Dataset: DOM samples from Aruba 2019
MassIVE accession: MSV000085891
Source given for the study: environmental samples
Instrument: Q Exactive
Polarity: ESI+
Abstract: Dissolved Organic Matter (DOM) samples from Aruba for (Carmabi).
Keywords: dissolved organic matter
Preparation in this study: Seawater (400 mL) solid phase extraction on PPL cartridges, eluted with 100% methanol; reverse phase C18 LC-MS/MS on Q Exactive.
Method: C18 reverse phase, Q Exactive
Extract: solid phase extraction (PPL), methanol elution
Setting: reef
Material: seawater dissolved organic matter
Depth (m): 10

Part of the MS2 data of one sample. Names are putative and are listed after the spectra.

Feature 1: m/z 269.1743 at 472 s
[81.0703, 117] "C6H9+"|[93.0702, 183] "C7H9+"|[95.0860, 285] "C7H11+"|[107.0860, 158] "C8H11+"|[109.1014, 172] "C8H13+"|
[119.0859, 104] "C9H11+"|[121.1013, 136] "C9H13+"|[123.0807, 210] "C8H11O+"|[133.1009, 105] "C10H13+"|[135.0805, 177] "C9H11O+"|
[141.0915, 110]|[145.1014, 131] "C11H13+"|[153.0910, 366] "C9H13O2+"|[163.1481, 130]|[187.1483, 173] "C14H19+"|
[197.1328, 184] "C15H17+"|[205.1587, 553]|[215.1429, 276] "C15H19O+"|[223.1689, 245]|[233.1535, 999] "C15H21O2+"|
[251.1637, 337] "C15H23O3+"|[269.1737, 238] "precursor"
Feature 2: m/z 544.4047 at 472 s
[85.0657, 58] "C5H9O+"|[87.0444, 145] "C4H7O2+"|[101.0601, 64] "C5H9O2+"|[101.0961, 51] "C6H13O+"|[103.0757, 969] "C5H11O2+"|
[105.0697, 54] "C8H9+"|[107.0858, 98] "C8H11+"|[109.0650, 57] "C7H9O+"|[115.0756, 82] "C6H11O2+"|[117.0912, 999] "C6H13O2+"|
[123.0813, 59] "C8H11O+"|[135.0811, 52] "C9H11O+"|[161.1175, 280] "C8H17O3+"|[175.1329, 447] "C9H19O3+"|[179.0895, 62]|
[233.1744, 78] "C12H25O4+"|[275.8232, 72]|[287.8868, 56]|[503.2559, 63]
Feature 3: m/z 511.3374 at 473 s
[76.0399, 76] "C2H6NO2+"|[107.0859, 30]|[119.0858, 27]|[147.1167, 25]|[158.0812, 88] "C7H12NO3+"|
[159.1169, 34]|[185.1326, 27]|[199.1481, 55] "C15H19+"|[209.1325, 129] "C16H17+"|[211.1481, 37]|
[213.1638, 79] "C16H21+"|[223.1479, 27]|[225.1639, 39]|[227.1433, 91] "C16H19O+"|[227.1787, 58]|
[241.1950, 37]|[295.2420, 27]|[319.2419, 227] "C24H31+"|[337.2525, 443] "C24H33O+"|[412.2846, 999] "C26H38NO3+"|
[430.2952, 395] "C26H40NO4+"|[448.3057, 70] "C26H42NO5+"
Feature 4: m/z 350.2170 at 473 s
[83.0497, 21]|[101.0601, 384] "C5H9O2+"|[111.0444, 104] "C6H7O2+"|[115.0756, 999] "C6H11O2+"|[129.0548, 111] "C6H9O3+"|
[147.0652, 85] "C6H11O4+"|[201.1122, 34]|[215.1277, 38]|[243.1225, 38]|[261.1332, 257] "C12H21O6+"
Feature 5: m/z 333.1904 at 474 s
[81.0705, 47] "C6H9+"|[83.0499, 47] "C5H7O+"|[93.0704, 46] "C7H9+"|[95.0861, 47] "C7H11+"|[101.0601, 908] "C5H9O2+"|
[107.0860, 68] "C8H11+"|[111.0443, 175] "C6H7O2+"|[115.0757, 999] "C6H11O2+"|[119.0861, 45] "C9H11+"|[123.0807, 44] "C8H11O+"|
[129.0548, 121] "C6H9O3+"|[133.1014, 46] "C10H13+"|[145.1016, 50] "C11H13+"|[147.0653, 92] "C6H11O4+"|[159.1172, 47] "C12H15+"|
[215.1281, 49] "C11H19O4+"|[261.1335, 73] "C12H21O6+"|[269.1538, 45]|[287.1641, 70]|[297.1856, 52]|
[315.1597, 69]|[315.1920, 71]

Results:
1 (269.1743): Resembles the [M+H-H2O]+ spectrum of FA 18:2;O3 (m/z 311.2217); the precursor differs by -C3H6. (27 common, 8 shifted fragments) That gives C15H25O4+. The link is tentative.
2 (544.4047): Likely formula C26H54O10 ([M+NH4]+, ion C26H58NO10+).
Structure candidates for C26H54O10 [M+NH4]+, most likely first: CC(O)COC(C)COC(C)COC(C)COC(C)COC(C)COC(C)COC(C)COCCO (in silico) 0.15; CCOCC(O)COC(C)COC(C)COC(C)COC(C)COC(C)COC(C)COC(C)CO 0.05; CC(CO)OCC(C)OCC(C)OCC(C)OCC(C)OCC(C)OCC(C)OCC(C)OCCO (in silico) 0.05; something else 0.75
3 (511.3374): Likely formula C27H43NO7 ([M+NH4]+, ion C27H47N2O7+). Likely class: Steroids and steroid derivatives.
4 (350.2170): Likely formula C16H28O7 ([M+NH4]+, ion C16H32NO7+).
5 (333.1904): Likely formula C16H28O7 ([M+H]+, ion C16H29O7+).
